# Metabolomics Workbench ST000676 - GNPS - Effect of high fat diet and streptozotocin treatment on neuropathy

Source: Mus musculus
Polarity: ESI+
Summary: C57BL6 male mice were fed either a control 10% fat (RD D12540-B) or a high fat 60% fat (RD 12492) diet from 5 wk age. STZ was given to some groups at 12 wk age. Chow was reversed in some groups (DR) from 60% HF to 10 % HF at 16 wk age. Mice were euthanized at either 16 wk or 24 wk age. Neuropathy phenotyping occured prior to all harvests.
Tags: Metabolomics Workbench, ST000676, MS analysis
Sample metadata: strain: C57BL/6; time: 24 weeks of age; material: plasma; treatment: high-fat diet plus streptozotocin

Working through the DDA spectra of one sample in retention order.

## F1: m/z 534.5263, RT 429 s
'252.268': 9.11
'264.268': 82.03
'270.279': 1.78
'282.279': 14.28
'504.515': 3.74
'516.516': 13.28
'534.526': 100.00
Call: Ion formula C35H68NO2+; adduct and structure open. Likely class: Sphingolipids.
Assigned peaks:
  252.268: C17H34N+
  264.268: C18H34N+
  282.279: C18H36NO+
  504.515: C34H66NO+
  516.516: C35H66NO+
  534.526: precursor

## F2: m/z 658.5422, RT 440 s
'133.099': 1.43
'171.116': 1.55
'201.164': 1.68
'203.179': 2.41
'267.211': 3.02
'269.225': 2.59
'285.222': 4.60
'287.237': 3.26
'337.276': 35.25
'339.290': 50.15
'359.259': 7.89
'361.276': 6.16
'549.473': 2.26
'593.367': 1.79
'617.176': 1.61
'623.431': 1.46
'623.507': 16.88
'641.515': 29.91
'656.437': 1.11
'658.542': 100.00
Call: Ion formula C41H72NO5+; adduct and structure open. Likely class: Glycerolipids.
Assigned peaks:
  203.179: C15H23+
  267.211: C20H27+
  269.225: C20H29+
  285.222: C20H29O+
  287.237: C20H31O+
  337.276: C24H35N+•
  339.290: C21H39O3+
  359.259: C23H35O3+
  641.515: C41H69O5+
  658.542: precursor

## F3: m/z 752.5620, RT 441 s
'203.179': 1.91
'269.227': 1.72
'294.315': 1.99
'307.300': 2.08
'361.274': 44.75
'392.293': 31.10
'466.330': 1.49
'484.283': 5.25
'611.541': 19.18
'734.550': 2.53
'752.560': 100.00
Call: Lipid PE O-38:5 (C43H78NO7P, [M+H]+); chains and positions are not fixed.
Assigned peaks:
  203.179: C15H23+
  294.315: C20H40N+
  307.300: C21H39O+
  361.274: C23H37O3+
  484.283: C25H43NO6P+
  611.541: C41H71O3+
  734.550: C43H77NO6P+
  752.560: precursor

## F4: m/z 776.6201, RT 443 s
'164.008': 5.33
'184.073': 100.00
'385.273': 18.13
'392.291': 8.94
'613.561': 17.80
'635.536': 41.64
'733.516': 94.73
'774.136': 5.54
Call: Fragments are those of a phosphatidylcholine. Mass fits PC 35:0, C43H86NO8P, as [M+H]+.
Assigned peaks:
  184.073: C5H15NO4P+
  392.291: C20H43NO4P+
  635.536: C36H76O6P+

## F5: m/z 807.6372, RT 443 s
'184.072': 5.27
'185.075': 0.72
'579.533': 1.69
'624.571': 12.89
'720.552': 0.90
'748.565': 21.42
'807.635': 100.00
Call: Lipid SM 40:2;O2 (C45H89N2O6P, [M+Na]+); chains and positions are not fixed.
Assigned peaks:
  748.565: C42H80NNaO6P+
  807.635: precursor

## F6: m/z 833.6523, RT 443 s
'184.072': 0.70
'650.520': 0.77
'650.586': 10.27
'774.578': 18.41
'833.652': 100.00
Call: Lipid SM 42:3;O2 (C47H91N2O6P, [M+Na]+); chains and positions are not fixed.
Assigned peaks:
  650.520: C37H74NNaO4P+
  774.578: C44H82NNaO6P+
  833.652: precursor

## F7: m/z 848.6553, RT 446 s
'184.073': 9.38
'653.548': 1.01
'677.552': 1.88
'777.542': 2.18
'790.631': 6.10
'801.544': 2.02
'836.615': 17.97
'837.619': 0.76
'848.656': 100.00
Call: [M+H]+ of PC O-42:6, C50H90NO7P (rule-based lipid annotation). Sum composition; the individual chains are not resolved.
Assigned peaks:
  184.073: C5H15NO4P+
  677.552: C41H76NO4P+•
  848.656: precursor

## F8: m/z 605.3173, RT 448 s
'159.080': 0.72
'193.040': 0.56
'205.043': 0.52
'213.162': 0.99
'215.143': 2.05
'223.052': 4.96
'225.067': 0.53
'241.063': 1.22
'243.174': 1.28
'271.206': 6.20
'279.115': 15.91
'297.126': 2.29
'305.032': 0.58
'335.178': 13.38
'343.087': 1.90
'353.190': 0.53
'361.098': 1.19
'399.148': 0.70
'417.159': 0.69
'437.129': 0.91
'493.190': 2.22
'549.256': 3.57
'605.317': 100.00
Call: C33H50O6P2, seen as [M+H]+. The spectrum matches Bis (2,4-di-tert-butylphenyl) pentaerythritol diphosphite, C1OP(Oc2ccc(C(C)(C)C)cc2C(C)(C)C)OCC12COP(Oc1ccc(C(C)(C)C)cc1C(C)(C)C)OC2 (MSI level 2). No standard was run, so an isomer is possible.
Assigned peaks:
  159.080: C11H11O+
  213.162: C16H21+
  215.143: C15H19O+
  223.052: C11H12O3P+
  243.174: C17H23O+
  271.206: C19H27O+
  335.178: C19H28O3P+
  605.317: precursor
